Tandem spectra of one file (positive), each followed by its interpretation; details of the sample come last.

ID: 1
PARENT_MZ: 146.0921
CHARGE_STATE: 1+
60.0564=0.23
69.0343=0.07 = C4H5O+ (CH7N3O lost)
70.1027=0.02
83.0609=0.03 = C4H7N2+ (CH5NO2 lost)
86.0605=0.81 = C4H8NO+ (CH4N2O lost)
87.0445=1.00 = C4H7O2+ (*CCCC(=O)O)
104.0709=0.18 = C4H10NO2+ (CH2N2 lost)
111.0555=0.11 = C5H7N2O+ (H2O + NH3 lost)
128.0818=0.14 = C5H10N3O+ (H2O lost)
129.0659=0.05 = C5H9N2O2+ (NH3 lost)
146.0922=0.90 = precursor
ID: Putatively 4-guanidinobutanoic acid (C5H11N3O2, [M+H]+): O=C(O)CCCNC(=N)N. Compound class: Organic acids and derivatives / Carboxylic acids and derivatives. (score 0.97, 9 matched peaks). Energy setting: 27.5.

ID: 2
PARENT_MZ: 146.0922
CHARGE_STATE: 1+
56.9655=0.02
60.0564=0.22
69.0342=0.08 = C4H5O+ (CH7N3O lost)
82.0656=0.02
84.0448=0.06
84.0813=0.08
86.0605=0.79 = C4H8NO+ (CH4N2O lost)
87.0445=1.00 = C4H7O2+ (*CCCC(=O)O)
100.0758=0.05
104.0709=0.20 = C4H10NO2+ (CH2N2 lost)
111.0554=0.12 = C5H7N2O+ (H2O + NH3 lost)
128.0816=0.13 = C5H10N3O+ (H2O lost)
129.0656=0.04 = C5H9N2O2+ (NH3 lost)
130.0498=0.02
130.0861=0.02
146.0922=0.82 = precursor
ID: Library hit: 4-guanidinobutanoic acid; C5H11N3O2; [M+H]+; N=C(N)NCCCC(=O)O. Compound class: Organic acids and derivatives / Carboxylic acids and derivatives. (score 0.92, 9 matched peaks). Energy setting: 27.5.

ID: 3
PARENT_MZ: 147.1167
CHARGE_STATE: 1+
55.0550=0.11 = C4H7+ (C7H8 lost)
65.0392=0.04
67.0551=0.02
69.0705=0.04
79.0550=0.08 = C6H7+ (C5H8 lost)
84.0448=0.02
91.0547=0.61 = C7H7+ (C4H8 lost)
92.0579=0.04
93.0703=0.04 = C7H9+ (C4H6 lost)
103.0547=0.03
105.0702=0.78 = C8H9+ (C3H6 lost)
106.0735=0.04
107.0858=0.05 = C8H11+ (C3H4 lost)
117.0702=0.10 = C9H9+ (C2H6 lost)
119.0493=0.34
119.0857=1.00 = C9H11+ (C2H4 lost)
120.0525=0.02
120.0886=0.06
131.0857=0.02
132.0933=0.05
145.1007=0.12
147.1168=0.85 = precursor
ID: Ion formula C11H15+; adduct and structure open. Energy setting: 27.5.

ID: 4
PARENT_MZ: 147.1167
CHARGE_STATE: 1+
55.0550=0.11 = C4H7+ (C7H8 lost)
65.0392=0.04
67.0551=0.02
69.0705=0.04
79.0550=0.08 = C6H7+ (C5H8 lost)
84.0448=0.02
91.0547=0.61 = C7H7+ (C4H8 lost)
92.0579=0.04
93.0703=0.04 = C7H9+ (C4H6 lost)
103.0547=0.03
105.0702=0.78 = C8H9+ (C3H6 lost)
106.0735=0.04
107.0858=0.05 = C8H11+ (C3H4 lost)
117.0702=0.10 = C9H9+ (C2H6 lost)
119.0493=0.34
119.0857=1.00 = C9H11+ (C2H4 lost)
120.0525=0.02
120.0886=0.06
131.0857=0.02
132.0933=0.05
145.1007=0.12
147.1168=0.85 = precursor
ID: Ion formula C11H15+; adduct and structure open. Energy setting: 27.5.

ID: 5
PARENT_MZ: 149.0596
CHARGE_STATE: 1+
53.0393=0.04 = C4H5+ (C5H4O2 lost)
55.0185=0.04 = C3H3O+ (C6H6O lost)
56.9655=0.18
65.0393=0.38 = C5H5+ (C4H4O2 lost)
67.0550=0.08 = C5H7+ (C4H2O2 lost)
79.0548=0.45 = C6H7+ (C3H2O2 lost)
91.0547=0.16 = C7H7+ (C2H2O2 lost)
93.0339=0.12 = C6H5O+ (C3H4O lost)
93.0703=0.53 = C7H9+ (C2O2 lost)
94.0654=0.12
95.0496=0.13 = C6H7O+ (C3H2O lost)
103.0545=1.00 = C8H7+ (CH2O2 lost)
104.0578=0.05
107.0494=0.31 = C7H7O+ (C2H2O lost)
111.0447=0.11 = C6H7O2+ (C3H2 lost)
121.0285=0.60 = C7H5O2+ (C2H4 lost)
121.0395=0.12
121.0648=0.30 = C8H9O+ (CO lost)
122.0600=0.09
123.0791=0.06
131.0489=0.08 = C9H7O+ (H2O lost)
149.0594=0.20 = precursor
ID: Ion formula C9H9O2+; adduct and structure open. Energy setting: 27.5.

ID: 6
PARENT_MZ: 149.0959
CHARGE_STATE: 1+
55.0187=0.42 = C3H3O+ (C7H10 lost)
65.0394=0.46 = C5H5+ (C5H8O lost)
79.0549=0.27 = C6H7+ (C4H6O lost)
81.0704=0.05 = C6H9+ (C4H4O lost)
91.0547=0.24 = C7H7+ (C3H6O lost)
93.0340=0.14 = C6H5O+ (C4H8 lost)
93.0704=0.81 = C7H9+ (C3H4O lost)
94.0738=0.04
95.0497=0.07 = C6H7O+ (C4H6 lost)
103.0546=0.13 = C8H7+ (C2H6O lost)
105.0701=0.12 = C8H9+ (C2H4O lost)
107.0496=0.05 = C7H7O+ (C3H6 lost)
107.0859=0.16 = C8H11+ (C2H2O lost)
111.0445=0.09
121.0285=0.57
121.0397=0.15
121.0647=0.16 = C8H9O+ (C2H4 lost)
121.1014=0.18 = C9H13+ (CO lost)
122.0319=0.05
131.0491=0.04
131.0854=0.09 = C10H11+ (H2O lost)
149.0960=1.00 = precursor
ID: Ion formula C10H13O+; adduct and structure open. Energy setting: 27.5.

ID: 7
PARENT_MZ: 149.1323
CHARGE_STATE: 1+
55.0549=0.07 = C4H7+ (C7H10 lost)
57.0705=0.06 = C4H9+ (C7H8 lost)
65.0393=0.43 = C5H5+ (C6H12 lost)
69.0706=0.18 = C5H9+ (C6H8 lost)
79.0548=0.25 = C6H7+ (C5H10 lost)
81.0705=0.13 = C6H9+ (C5H8 lost)
91.0546=0.35 = C7H7+ (C4H10 lost)
93.0339=0.14
93.0703=0.56 = C7H9+ (C4H8 lost)
95.0494=0.05
103.0543=0.06
105.0701=0.28 = C8H9+ (C3H8 lost)
107.0858=1.00 = C8H11+ (C3H6 lost)
109.0648=0.06
111.0443=0.10
119.0855=0.06 = C9H11+ (C2H6 lost)
121.0285=0.66
121.0395=0.14
121.0649=0.07
121.1012=0.73 = C9H13+ (C2H4 lost)
123.0804=0.05
149.1323=0.40 = precursor
ID: Ion formula C11H17+; adduct and structure open. Energy setting: 27.5.

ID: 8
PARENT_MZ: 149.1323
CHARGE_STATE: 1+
53.0393=0.02
55.0550=0.11 = C4H7+ (C7H10 lost)
65.0391=0.08 = C5H5+ (C6H12 lost)
67.0549=0.10 = C5H7+ (C6H10 lost)
69.0705=0.17 = C5H9+ (C6H8 lost)
79.0549=0.23 = C6H7+ (C5H10 lost)
81.0704=0.45 = C6H9+ (C5H8 lost)
82.0736=0.02
83.0863=0.02
91.0549=0.14 = C7H7+ (C4H10 lost)
93.0342=0.02
93.0703=1.00 = C7H9+ (C4H8 lost)
94.0734=0.04
95.0495=0.07
95.0858=0.07 = C7H11+ (C4H6 lost)
105.0703=0.05 = C8H9+ (C3H8 lost)
107.0858=0.67 = C8H11+ (C3H6 lost)
121.0287=0.11
121.1012=0.28 = C9H13+ (C2H4 lost)
149.1323=0.66 = precursor
ID: Ion formula C11H17+; adduct and structure open. Energy setting: 27.5.

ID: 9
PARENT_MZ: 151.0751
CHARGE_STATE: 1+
57.0343=0.02 = C3H5O+ (C6H6O lost)
67.0549=0.07 = C5H7+ (C4H4O2 lost)
68.9978=0.02 = C3HO2+ (C6H10 lost)
69.0342=0.03 = C4H5O+ (C5H6O lost)
79.0548=0.09 = C6H7+ (C3H4O2 lost)
81.0704=0.06 = C6H9+ (C3H2O2 lost)
83.0132=0.04 = C4H3O2+ (C5H8 lost)
91.0546=0.05 = C7H7+ (C2H4O2 lost)
93.0702=0.04 = C7H9+ (C2H2O2 lost)
95.0495=0.04 = C6H7O+ (C3H4O lost)
95.0859=0.16 = C7H11+ (C2O2 lost)
103.0545=0.04 = C8H7+ (CH4O2 lost)
105.0701=0.19 = C8H9+ (CH2O2 lost)
107.0493=0.02 = C7H7O+ (C2H4O lost)
107.0858=0.02 = C8H11+ (CO2 lost)
108.0571=0.02 = C7H8O+•
109.0649=0.05 = C7H9O+ (C2H2O lost)
109.1016=0.02
123.0443=0.03 = C7H7O2+ (C2H4 lost)
123.0805=0.17 = C8H11O+ (CO lost)
133.0647=0.16 = C9H9O+ (H2O lost)
151.0751=1.00 = precursor
ID: Ion formula C9H11O2+; adduct and structure open. Energy setting: 27.5.
Candidates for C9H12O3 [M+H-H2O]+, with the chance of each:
- 4-(cyclopenten-1-yl)-4-oxobutanoic acid, O=C(O)CCC(=O)C1=CCCC1: 0.12
- 3-(4-oxocyclohex-2-en-1-yl)propanoic acid, O=C(O)CCC1C=CC(=O)CC1: 0.08
- none of these: 0.80

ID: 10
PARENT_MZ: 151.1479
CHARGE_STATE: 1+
55.0550=0.05 = C4H7+ (C7H12 lost)
65.0394=0.02
67.0549=0.84 = C5H7+ (C6H12 lost)
68.0581=0.03
69.0706=0.05 = C5H9+ (C6H10 lost)
79.0548=0.05 = C6H7+ (C5H12 lost)
81.0704=0.45 = C6H9+ (C5H10 lost)
91.0547=0.02
93.0703=0.05 = C7H9+ (C4H10 lost)
95.0859=1.00 = C7H11+ (C4H8 lost)
96.0892=0.04
107.0859=0.03
109.0651=0.02
109.1014=0.54 = C8H13+ (C3H6 lost)
110.1049=0.03
151.1480=0.13 = precursor
ID: Ion formula C11H19+; adduct and structure open. Energy setting: 27.5.

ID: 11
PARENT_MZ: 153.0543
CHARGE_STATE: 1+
55.0550=0.07 = C4H7+ (C4H2O3 lost)
83.0497=0.08 = C5H7O+ (C3H2O2 lost)
111.0442=1.00 = C6H7O2+ (C2H2O lost)
112.0475=0.02
153.0547=0.02 = precursor
ID: Ion formula C8H9O3+; adduct and structure open. Energy setting: 27.5.

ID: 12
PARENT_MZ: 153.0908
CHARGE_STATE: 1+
55.0550=0.33 = C4H7+ (C5H6O2 lost)
65.0393=0.27 = C5H5+ (C4H8O2 lost)
67.0550=0.08 = C5H7+ (C4H6O2 lost)
69.0343=0.08 = C4H5O+ (C5H8O lost)
79.0548=0.13 = C6H7+ (C3H6O2 lost)
81.0704=0.08 = C6H9+ (C3H4O2 lost)
83.0497=1.00 = C5H7O+ (C4H6O lost)
91.0546=0.13 = C7H7+ (C2H6O2 lost)
93.0339=0.11 = C6H5O+ (C3H8O lost)
93.0703=0.26 = C7H9+ (C2H4O2 lost)
95.0495=0.11 = C6H7O+ (C3H6O lost)
95.0859=0.06 = C7H11+ (C2H2O2 lost)
97.0652=0.09 = C6H9O+ (C3H4O lost)
107.0858=0.37 = C8H11+ (CH2O2 lost)
109.0651=0.08 = C7H9O+ (C2H4O lost)
109.1014=0.07 = C8H13+ (CO2 lost)
111.0443=0.55 = C6H7O2+ (C3H6 lost)
111.0807=0.52 = C7H11O+ (C2H2O lost)
121.0285=0.16
125.0598=0.27 = C7H9O2+ (C2H4 lost)
135.0804=0.06 = C9H11O+ (H2O lost)
153.0909=0.16 = precursor
ID: Ion formula C9H13O2+; adduct and structure open. Energy setting: 27.5.

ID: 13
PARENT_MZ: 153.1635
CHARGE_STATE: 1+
55.0550=1.00 = C4H7+ (C7H14 lost)
57.0705=0.17 = C4H9+ (C7H12 lost)
65.0392=0.18
67.0548=0.11 = C5H7+ (C6H14 lost)
68.0502=0.10
69.0706=0.49 = C5H9+ (C6H12 lost)
71.0863=0.08 = C5H11+ (C6H10 lost)
72.0450=0.16
79.0549=0.10
83.0861=0.45 = C6H11+ (C5H10 lost)
95.0607=0.11
95.0856=0.09 = C7H11+ (C4H10 lost)
97.1014=0.45 = C7H13+ (C4H8 lost)
107.0856=0.11
110.0713=0.19
111.0443=0.18
111.0797=0.10
111.1168=0.10 = C8H15+ (C3H6 lost)
112.0874=0.26
125.0594=0.09
136.0388=0.11
136.0865=0.09
ID: Ion formula C11H21+; adduct and structure open. Energy setting: 27.5.

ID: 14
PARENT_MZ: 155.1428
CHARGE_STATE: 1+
55.0551=0.04
57.0707=1.00 = C4H9+ (C6H10O lost)
67.0549=0.10 = C5H7+ (C5H12O lost)
69.0706=0.03
70.9588=0.02
71.0498=0.04 = C4H7O+ (C6H12 lost)
72.9378=0.29
81.0704=0.12 = C6H9+ (C4H10O lost)
85.0653=0.16 = C5H9O+ (C5H10 lost)
90.9481=0.06
95.0496=0.09
95.0860=0.10 = C7H11+ (C3H8O lost)
99.0443=0.03
109.0650=0.04
109.1015=0.08 = C8H13+ (C2H6O lost)
111.0442=0.02
113.9638=0.17
123.0444=0.03
131.9742=0.15
132.9582=0.04
150.9687=0.08
155.1429=0.10 = precursor
ID: C10H19O+; most likely C10H18O as [M+H]+. No structure assigned. Energy setting: 27.5.

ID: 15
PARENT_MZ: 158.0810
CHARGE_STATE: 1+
55.0187=0.04
56.9656=0.05
70.0658=0.04
84.0450=0.05 = C4H6NO+ (C3H6O2 lost)
94.0655=0.17 = C6H8N+ (CH2O2 + H2O lost)
95.0734=0.05
96.0448=0.18 = C5H6NO+ (C2H6O2 lost)
96.0812=0.05 = C6H10N+ (CH2O3 lost)
98.0604=0.14 = C5H8NO+ (C2H4O2 lost)
98.9757=0.21
112.0758=0.04
114.0551=0.19 = C5H8NO2+ (C2H4O lost)
116.9860=0.17
122.0602=0.06 = C7H8NO+ (2 H2O lost)
134.9963=0.09
140.0704=1.00 = C7H10NO2+ (H2O lost)
141.0741=0.02
158.0811=0.36 = precursor
ID: C7H12NO3+; most likely C7H11NO3 as [M+H]+. No structure assigned. Energy setting: 27.5.

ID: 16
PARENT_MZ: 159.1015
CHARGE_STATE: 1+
57.0343=0.42 = C3H5O+
57.0707=1.00 = C4H9+
61.0293=0.05 = C2H5O2+ (C6H10O lost)
85.0654=0.60 = C5H9O+ (C3H6O2 lost)
87.0447=0.02
96.0813=0.04
103.0757=0.30 = C5H11O2+ (C3H4O lost)
114.0916=0.92
141.0183=0.02
159.1016=0.34 = precursor
ID: Ion formula C8H15O3+; adduct and structure open. Energy setting: 27.5.
Candidates, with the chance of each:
- 3-oxopropyl 3-methylbutanoate, CC(C)CC(=O)OCCC=O as [M+H]+: 0.18
- 3-(3-methylbutyryl)-glycerol, CC(C)CC(=O)OCC(O)CO as [M+H-H2O]+: 0.07
- pentanoic acid 2,3-dihydroxy-propyl ester, CCCCC(=O)OCC(O)CO as [M+H-H2O]+: 0.05
- none of these: 0.70

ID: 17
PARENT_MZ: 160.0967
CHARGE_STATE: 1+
96.0812=0.05 = C6H10N+ (CH2O2 + H2O lost)
114.0915=1.00 = C6H12NO+ (CH2O2 lost)
115.0949=0.02
160.0966=0.46 = precursor
ID: C7H14NO3+; most likely C7H13NO3 as [M+H]+. No structure assigned. Likely class: Carboxylic acids and derivatives. Energy setting: 27.5.
Candidates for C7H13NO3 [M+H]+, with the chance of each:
- 1-ethyl-4-hydroxypyrrolidine-2-carboxylic acid, CCN1CC(O)CC1C(=O)O: 0.41
- 5-hydroxy-4-methylpiperidine-2-carboxylic acid, CC1CC(C(=O)O)NCC1O: 0.07
- none of these: 0.52

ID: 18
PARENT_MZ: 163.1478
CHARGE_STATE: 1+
53.0393=0.05 = C4H5+
55.0550=0.09 = C4H7+
67.0549=0.12 = C5H7+ (C7H12 lost)
69.0706=0.15 = C5H9+ (C7H10 lost)
79.0548=0.31 = C6H7+ (C6H12 lost)
81.0704=0.57 = C6H9+ (C6H10 lost)
83.0861=0.16 = C6H11+ (C6H8 lost)
89.0390=0.15
91.0546=0.10 = C7H7+ (C5H12 lost)
93.0703=0.45 = C7H9+ (C5H10 lost)
95.0495=0.08
95.0859=0.57 = C7H11+ (C5H8 lost)
103.0545=0.10
107.0857=0.96 = C8H11+ (C4H8 lost)
117.0335=0.11
121.1012=0.33 = C9H13+ (C3H6 lost)
131.0492=0.13
133.0283=0.13
135.0440=0.39
135.1167=0.12 = C10H15+ (C2H4 lost)
145.0282=0.10
163.1479=1.00 = precursor
ID: Ion formula C12H19+; adduct and structure open. Energy setting: 27.5.

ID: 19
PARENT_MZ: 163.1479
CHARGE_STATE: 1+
53.0393=0.05 = C4H5+
55.0550=0.06 = C4H7+
69.0706=0.23 = C5H9+ (C7H10 lost)
79.0548=0.18 = C6H7+ (C6H12 lost)
81.0704=0.22 = C6H9+ (C6H10 lost)
83.0861=0.05 = C6H11+ (C6H8 lost)
91.0546=0.10 = C7H7+ (C5H12 lost)
93.0703=0.33 = C7H9+ (C5H10 lost)
95.0495=0.10
95.0859=0.19 = C7H11+ (C5H8 lost)
103.0545=0.07
105.0337=0.08
105.0701=0.07 = C8H9+ (C4H10 lost)
107.0857=1.00 = C8H11+ (C4H8 lost)
121.0649=0.05
121.1012=0.30 = C9H13+ (C3H6 lost)
131.0491=0.09
133.0283=0.16
135.0439=0.15
135.1167=0.16 = C10H15+ (C2H4 lost)
145.1011=0.05
163.1479=0.73 = precursor
ID: Ion formula C12H19+; adduct and structure open. Energy setting: 27.5.

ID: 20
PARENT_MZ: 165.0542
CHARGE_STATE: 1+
91.0547=0.18 = C7H7+ (C2H2O3 lost)
95.0495=0.03 = C6H7O+ (C3H2O2 lost)
119.0191=0.07
119.0492=0.43 = C8H7O+ (CH2O2 lost)
120.0809=0.02
137.0294=0.03
142.0347=0.05
142.9669=0.03
147.0438=1.00 = C9H7O2+ (H2O lost)
148.0475=0.04
160.0452=0.02
165.0545=0.03 = precursor
ID: p-coumaric acid, C9H8O3, [M+H]+, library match (level 2). SMILES O=C(O)C=Cc1ccc(O)cc1 Alternative with the same formula: 3-hydroxycinnamic acid (O=C(O)C=Cc1cccc(O)c1). Compound class: Cinnamic acids and derivatives. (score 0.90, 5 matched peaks). Energy setting: 27.5.

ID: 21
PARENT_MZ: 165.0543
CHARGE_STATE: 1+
91.0546=0.18 = C7H7+ (C2H2O3 lost)
95.0496=0.05 = C6H7O+ (C3H2O2 lost)
119.0191=0.05
119.0492=0.38 = C8H7O+ (CH2O2 lost)
123.0441=0.06 = C7H7O2+ (C2H2O lost)
137.0294=0.03
142.0348=0.05
142.9667=0.02
147.0438=1.00 = C9H7O2+ (H2O lost)
148.0474=0.04
160.0452=0.02
165.0543=0.03 = precursor
ID: p-coumaric acid, C9H8O3, [M+H]+, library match (level 2). SMILES O=C(O)C=Cc1ccc(O)cc1 Alternative with the same formula: 3-hydroxycinnamic acid (O=C(O)C=Cc1cccc(O)c1). Belongs to Phenylpropanoids and polyketides > Cinnamic acids and derivatives. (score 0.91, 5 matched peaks). Energy setting: 27.5.

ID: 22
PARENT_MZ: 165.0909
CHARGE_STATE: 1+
55.0187=0.04
79.0548=0.13 = C6H7+ (C4H6O2 lost)
81.0341=0.03
81.0704=0.07 = C6H9+ (C4H4O2 lost)
91.0546=0.11 = C7H7+ (C3H6O2 lost)
95.0495=0.08 = C6H7O+ (C4H6O lost)
95.0860=0.04 = C7H11+ (C3H2O2 lost)
103.0546=0.08 = C8H7+ (C2H6O2 lost)
105.0701=0.79 = C8H9+ (C2H4O2 lost)
107.0857=0.04
109.0286=0.21 = C6H5O2+ (C4H8 lost)
109.0650=0.07 = C7H9O+ (C3H4O lost)
119.0493=0.15 = C8H7O+ (C2H6O lost)
119.0855=0.04
122.0366=0.03
124.0519=1.00 = C7H8O2+•
133.0283=0.04
133.0647=0.40 = C9H9O+ (CH4O lost)
137.0596=0.68 = C8H9O2+ (C2H4 lost)
147.0438=0.36
147.1167=0.03
165.0909=0.19 = precursor
ID: C10H13O2+; most likely C10H12O2 as [M+H]+. No structure assigned. Energy setting: 27.5.

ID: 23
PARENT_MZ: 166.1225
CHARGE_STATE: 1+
55.0550=0.06 = C4H7+
67.0549=0.02
68.0501=0.03
69.0341=0.29 = C4H5O+ (C6H11N lost)
70.0658=0.18 = C4H8N+ (C6H8O lost)
79.0547=0.10 = C6H7+ (C4H9NO lost)
81.0704=0.43 = C6H9+ (C4H7NO lost)
84.0450=0.02
86.0605=0.34 = C4H8NO+ (C6H8 lost)
96.0811=0.22 = C6H10N+ (C4H6O lost)
98.0604=1.00 = C5H8NO+ (C5H8 lost)
112.0759=0.20 = C6H10NO+ (C4H6 lost)
120.0810=0.04 = C8H10N+ (C2H6O lost)
124.0757=0.71 = C7H10NO+ (C3H6 lost)
166.1224=0.22 = precursor
ID: Ion formula C10H16NO+; adduct and structure open. Energy setting: 27.5.

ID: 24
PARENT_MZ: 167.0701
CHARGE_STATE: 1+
53.0392=0.01
70.0893=0.01
78.0470=0.12
79.0548=0.02 = C6H7+ (C3H4O3 lost)
81.0702=0.01
93.0703=0.01
94.0417=0.01
95.0495=0.02 = C6H7O+ (C3H4O2 lost)
105.0335=0.01 = C7H5O+ (C2H6O2 lost)
106.0416=0.05 = C7H6O+•
107.0498=0.01 = C7H7O+ (C2H4O2 lost)
107.0856=0.01
109.0285=0.01
122.0360=0.01
123.0441=0.19 = C7H7O2+ (C2H4O lost)
124.0521=0.06 = C7H8O2+•
134.0361=0.01
135.0436=0.01 = C8H7O2+ (CH4O lost)
137.0594=0.01
151.0388=0.04 = C8H7O3+ (CH4 lost)
152.0466=0.05 = C8H8O3+•
167.0701=1.00 = precursor
ID: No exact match. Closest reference: 4-Allylpyrocatechol, C=CCc1ccc(O)c(O)c1 ([M+H]+ 151.0754), shifted by +15.9949 (+O). That gives C9H10O3 ([M+H]+). The link is tentative. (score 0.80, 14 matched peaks). Energy setting: 27.5.

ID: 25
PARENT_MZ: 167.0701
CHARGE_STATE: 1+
67.0547=0.01 = C5H7+
70.0656=0.01
78.0470=0.10
79.0549=0.03 = C6H7+ (C3H4O3 lost)
81.0704=0.01
91.0546=0.01 = C7H7+ (C2H4O3 lost)
94.0415=0.01
95.0495=0.02 = C6H7O+ (C3H4O2 lost)
96.0574=0.01
105.0339=0.01 = C7H5O+ (C2H6O2 lost)
106.0416=0.05 = C7H6O+•
107.0499=0.01 = C7H7O+ (C2H4O2 lost)
109.0286=0.01
122.0363=0.01
123.0441=0.20 = C7H7O2+ (C2H4O lost)
124.0523=0.06 = C7H8O2+•
134.0360=0.01
137.0589=0.01
139.0753=0.01
151.0389=0.04 = C8H7O3+ (CH4 lost)
152.0467=0.05 = C8H8O3+•
167.0701=1.00 = precursor
ID: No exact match. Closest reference: 4-Allylpyrocatechol, C=CCc1ccc(O)c(O)c1 ([M+H]+ 151.0754), shifted by +15.9949 (+O). So [M+H]+ of C9H10O3. Reads as an extra oxygen (hydroxylated or oxidized form). The formula is firmer than the structure. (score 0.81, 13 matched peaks). Energy setting: 27.5.

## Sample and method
Study organism: Ziziphus jujuba
Mass spectrometer: Q Exactive
Data set: Reference metabolome of Ziziphus jujuba, several tissues, redundant spectra removed
